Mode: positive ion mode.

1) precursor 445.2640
**above 60% of base peak** 187.109 [C8H15N2O3+]
**25-60%** 72.081 [C4H10N+]; 215.102 [C9H15N2O4+]; 231.166
**5-25%** 445.257; 142.087 [C7H12NO2+]; 341.020; 132.102 [C6H14NO2+]; 381.201 [C19H29N2O6+ (CH8N2O lost)]; 55.057; 147.061; 86.097 [C5H12N+]; 427.192; 169.099; 314.188 [C18H24N3O2+ (C2H13NO5 lost)]; 265.071; 427.161; 201.112 [C10H17O4+]; 314.153
**below 5%** 130.055; 112.084; 199.176; 191.072; 427.227; 172.087; 384.171; 314.166; 307.112; 283.070; 124.076; 116.068; 251.131; 245.129
Interpretation: Likely formula C20H36N4O7 ([M+H]+, ion C20H37N4O7+). Likely class: Polypeptides. RT 10.9 min.

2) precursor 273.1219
**above 60% of base peak** 130.065 [C9H8N+ (C6H9NO3 lost)]; 70.067
**25-60%** 171.092 [C11H11N2+ (C4H6O3 lost)]; 158.058; 255.116; 159.093 [C10H11N2+ (C5H6O3 lost)]; 173.108 [C11H13N2+ (C4H4O3 lost)]; 185.107 [C12H13N2+ (C3H4O3 lost)]
**5-25%** 227.116; 156.066 [C7H10NO3+ (C8H7N lost)]; 201.104; 157.075; 172.096; 158.084 [C10H10N2+•]; 148.075 [C9H10NO+ (C6H7NO2 lost)]; 237.100; 211.122 [C14H15N2+ (CH2O3 lost)]; 120.079; 131.058; 212.109; 166.065 [C12H8N+ (C3H9NO3 lost)]; 132.046 [C8H6NO+ (C7H11NO2 lost)]; 176.061; 168.066 [C8H10NO3+ (C7H7N lost)]; 209.105; 173.067; 160.075 [C10H10NO+ (C5H7NO2 lost)]; 143.072; 227.161; 213.132; 215.087; 169.070; 237.109; 230.102; 186.060
**below 5%** 199.116
Interpretation: Likely formula C15H16N2O3 ([M+H]+, ion C15H17N2O3+). RT 10.9 min.

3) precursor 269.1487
**above 60% of base peak** 144.103 [C7H14NO2+ (C6H7NO2 lost)]
**25-60%** 139.087 [C7H11N2O+ (C6H10O3 lost)]; 70.067; 223.145 [C12H19N2O2+ (CH2O2 lost)]; 98.097 [C6H12N+ (C7H9NO4 lost)]
**5-25%** 269.149 [C13H21N2O4+ precursor]; 195.149 [C11H19N2O+ (C2H2O3 lost)]; 167.082 [C8H11N2O2+ (C5H10O2 lost)]; 69.072; 125.070 [C6H9N2O+ (C7H12O3 lost)]; 153.995; 178.111; 150.077 [C5H12NO4+ (C8H9N lost)]; 76.040 [C2H6NO2+ (C11H15NO2 lost)]; 138.123
**below 5%** 56.053; 98.059; 166.124
Interpretation: Composition C13H21N2O4+; not identified further. Likely class: Carboxylic acids and derivatives. RT 11.0 min.

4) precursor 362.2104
**above 60% of base peak** 203.121 [C9H19N2OS+ (C7H13NO3 lost)]; 158.101 [C8H16NS+]
**25-60%** 231.117 [C10H19N2O2S+ (C6H13NO2 lost)]; 72.084
**5-25%** 362.210 [C16H32N3O4S+ precursor]; 104.053 [C4H10NS+]; 231.173 [C14H21N3+•]; 56.052; 61.012; 187.092; 120.081 [C8H10N+]; 129.104; 155.118 [C8H15N2O+]; 274.121 [C11H20N3O3S+ (C5H12O lost)]
**below 5%** 257.144; 231.148 [C14H19N2O+ (C2H13NO3S lost)]; 84.083; 132.104; 86.096 [C5H12N+]; 316.174; 173.063 [C8H13O2S+ (C8H19N3O2 lost)]; 173.096 [C12H13O+ (C4H19N3O3S lost)]; 55.059; 230.112; 57.071; 210.088; 200.139
Interpretation: Likely formula C16H31N3O4S ([M+H]+, ion C16H32N3O4S+). RT 11.0 min.

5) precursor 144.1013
**above 60% of base peak** 70.066 [C4H8N+ (C3H6O2 lost)]
**5-25%** 84.963; 129.057; 69.033 [C4H5O+ (C3H9NO lost)]; 98.098; 68.052; 57.936; 55.934; 77.040
Interpretation: Composition C7H14NO2+; not identified further. RT 11.0 min.

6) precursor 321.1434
**above 60% of base peak** 130.086 [C6H12NO2+ (C10H9NO3 lost)]; 148.076 [C9H10NO+ (C7H11NO4 lost)]; 136.075 [C8H10NO+ (C8H11NO4 lost)]
**25-60%** 84.083; 107.050 [C7H7O+]; 321.146 [C16H21N2O5+ precursor]; 91.057; 303.139; 219.145; 275.137 [C15H19N2O3+ (CH2O2 lost)]
**5-25%** 190.119; 119.048 [C8H7O+]; 247.144 [C14H19N2O2+ (C2H2O3 lost)]; 275.155; 194.086; 121.064 [C8H9O+]; 164.070 [C9H10NO2+ (C7H11NO3 lost)]; 261.126; 293.154; 146.062; 77.040; 55.060; 56.054; 147.046; 127.091; 130.063; 141.062; 131.047; 293.131; 103.057; 120.084; 135.064; 93.069; 173.068; 303.121; 169.098 [C8H13N2O2+ (C8H8O3 lost)]
Interpretation: Likely formula C16H20N2O5 ([M+H]+, ion C16H21N2O5+). Likely class: Carboxylic acids and derivatives. RT 11.0 min.

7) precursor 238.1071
**above 60% of base peak** 120.081 [C8H10N+ (C4H6O4 lost)]
**25-60%** 103.055 [C8H7+ (C4H9NO4 lost)]
**5-25%** 77.040; 138.092 [C8H12NO+ (C4H4O3 lost)]; 192.101 [C11H14NO2+ (CH2O2 lost)]; 123.067; 122.061; 93.072; 91.055 [C7H7+ (C5H9NO4 lost)]
**below 5%** 166.088
Interpretation: Likely formula C12H15NO4 ([M+H]+, ion C12H16NO4+). Likely class: Carboxylic acids and derivatives. RT 11.1 min.
Chance of each structure for C12H15NO4 [M+H]+: 0.06 N-lactoyl-phenylalanine, CC(O)C(=O)NC(Cc1ccccc1)C(=O)O; 0.04 2-[(2S)-2-amino-3-phenylpropanoyl]oxypropanoic acid, CC(OC(=O)C(N)Cc1ccccc1)C(=O)O; 0.90 none of these

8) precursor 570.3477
**above 60% of base peak** 245.114 [C10H17N2O5+]
**5-25%** 185.165 [C10H21N2O+]; 358.193 [C11H28N5O8+]; 213.156; 70.065 [C4H8N+]; 86.097 [C5H12N+]; 570.342; 213.167; 120.074; 534.211; 396.242; 326.223; 552.223; 310.180 [C20H24NO2+]; 293.099 [C10H17N2O8+]
**below 5%** 368.110; 201.122; 349.128; 183.157; 294.077; 534.240; 526.275
Interpretation: Likely formula C27H47N5O8 ([M+H]+, ion C27H48N5O8+). Likely class: Polypeptides. RT 11.1 min.

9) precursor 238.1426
**above 60% of base peak** 120.080 [C8H10N+ (C5H10O3 lost)]
**25-60%** 103.055 [C8H7+ (C5H13NO3 lost)]
**5-25%** 138.090 [C8H12NO+ (C5H8O2 lost)]; 238.143 [C13H20NO3+ precursor]; 77.040; 123.066; 122.062; 192.102 [C11H14NO2+ (C2H6O lost)]
**below 5%** 166.087 [C9H12NO2+ (C4H8O lost)]; 91.058; 93.071
Interpretation: Likely formula C13H19NO3 ([M+H]+, ion C13H20NO3+). Likely class: Carboxylic acids and derivatives. RT 11.1 min.

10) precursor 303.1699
**above 60% of base peak** 285.160 [C17H21N2O2+ (H2O lost)]
**25-60%** 110.060 [C6H8NO+ (C11H15NO2 lost)]
**5-25%** 138.056 [C7H8NO2+ (C10H15NO lost)]; 82.068; 136.113; 122.060 [C7H8NO+ (C10H15NO2 lost)]; 108.043; 80.050 [C5H6N+]; 131.050 [C9H7O+ (C8H16N2O2 lost)]
**below 5%** 108.050; 129.060; 120.082; 166.083; 187.086; 243.120; 285.096
Interpretation: Composition C17H23N2O3+; not identified further. RT 11.1 min.

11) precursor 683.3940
**above 60% of base peak** 342.199 [C11H28N5O7+]
**25-60%** 132.102 [C6H14NO2+]; 183.112
**5-25%** 342.240; 229.156 [C11H21N2O3+]; 211.107 [C10H15N2O3+]; 86.097 [C5H12N+]; 324.183; 197.125 [C5H17N4O4+]; 296.201 [C20H26NO+]
**below 5%** 665.171; 324.203; 341.115; 183.149
Interpretation: Composition C32H55N6O10+; not identified further. RT 11.1 min.

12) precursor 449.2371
**above 60% of base peak** 263.138 [C14H19N2O3+ (C8H14N2O3 lost)]
**5-25%** 70.066; 159.110
**below 5%** 120.081
Interpretation: Likely formula C22H32N4O6 ([M+H]+, ion C22H33N4O6+). Likely class: Carboxylic acids and derivatives. RT 11.2 min.
Chance of each structure for C22H32N4O6 [M+H]+: 0.21 CC(C)C(NC(=O)C(N)CO)C(=O)N1CCCC1C(=O)NC(Cc1ccccc1)C(=O)O (in silico); 0.79 none of these

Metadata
Source given for the study: vinegar
Instrument: Agilent 5977B,  TripleTOF5600
Material: commercial vinegar
Title: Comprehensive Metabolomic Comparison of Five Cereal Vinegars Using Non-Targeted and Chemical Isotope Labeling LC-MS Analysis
Keywords: GC-MS, LC-MS
